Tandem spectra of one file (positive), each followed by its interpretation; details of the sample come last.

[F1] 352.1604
72.0452 8 C3H6NO+
85.0654 4 C5H9O+
90.0556 47 C3H8NO2+
98.0242 8 C4H4NO2+
116.0346 7 C4H6NO3+
124.0760 8 C7H10NO+
142.0869 4 C7H12NO2+
184.0970 11 C9H14NO3+
202.1075 19 C9H16NO4+
220.1181 100 C9H18NO5+
Best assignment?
C14H26NO9+; most likely C14H25NO9 as [M+H]+. No structure assigned. (p = 0.99). Energy setting: 27.5.

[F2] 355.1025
59.0500 34 C3H7O+
85.0290 8 C4H5O2+
103.0394 5 C4H7O3+
117.0915 11 C6H13O2+
137.0602 4 C8H9O2+
161.0596 4 C10H9O2+
163.0392 5 C9H7O3+
175.1482 6
189.0547 17 C11H9O3+
193.0499 17 C10H9O4+
193.1435 8
201.0546 13 C12H9O3+
203.0702 7 C12H11O3+
205.0497 100 C11H9O4+
206.0565 7
217.0498 15 C12H9O4+
231.0654 19 C13H11O4+
235.0601 71 C12H11O5+
245.0813 10 C14H13O4+
255.0654 5 C15H11O4+
259.0603 36 C14H11O5+ loss of C2H8O4
271.0602 12 C15H11O5+ loss of CH8O4
283.0598 10 C16H11O5+ loss of H8O4
289.0707 20 C15H13O6+ loss of CH6O3
301.0713 16 C16H13O6+ loss of 3 H2O
319.0811 14 C16H15O7+ loss of 2 H2O
337.0907 8
355.1068 4 precursor
Best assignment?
Composition C16H19O9+; not identified further. (p = 1.00). Energy setting: 27.5.

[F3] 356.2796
67.0552 91 C5H7+
79.0545 100 C6H7+
335.7036 89
335.7514 91
Identity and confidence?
Composition C20H38NO4+; not identified further. (p = 0.92). Energy setting: 27.5.

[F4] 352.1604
67.0552 7 C5H7+
95.0498 8 C6H7O+
141.0548 100 C7H9O3+
155.0706 10 C8H11O3+
173.0811 10 C8H13O4+
Best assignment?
C14H26NO9+; most likely C14H22O9 as [M+NH4]+. No structure assigned. (p = 0.99). Energy setting: 27.5.

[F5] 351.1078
57.0344 14 C3H5O+
95.0498 13 C6H7O+
113.0601 13 C6H9O2+
155.0704 13 C8H11O3+
161.0599 41 C10H9O2+
173.0598 11 C11H9O2+
175.0756 22 C11H11O2+
187.0756 100 C12H11O2+
189.0911 43 C12H13O2+
195.0810 12 C14H11O+
199.0755 19 C13H11O2+
201.0911 16 C13H13O2+
203.0706 13 C12H11O3+
205.0863 36 C12H13O3+
213.0547 11 C13H9O3+
213.0904 17
217.0861 66 C13H13O3+
227.0702 18 C14H11O3+
231.0651 19 C13H11O4+
241.0861 48 C15H13O3+
245.0810 26 C14H13O4+
259.0970 27 C15H15O4+ loss of C2H4O4
269.0810 22 C16H13O4+ loss of CH6O4
277.1072 16 C15H17O5+ loss of C2H2O3
287.0913 61 C16H15O5+ loss of CH2O2 + H2O
305.1015 25 C16H17O6+ loss of CH2O2
315.0876 11 C17H15O6+ loss of 2 H2O
333.0973 18 C17H17O7+ loss of H2O
Which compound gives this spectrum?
Composition C17H19O8+; not identified further. (p = 1.00). Energy setting: 27.5.
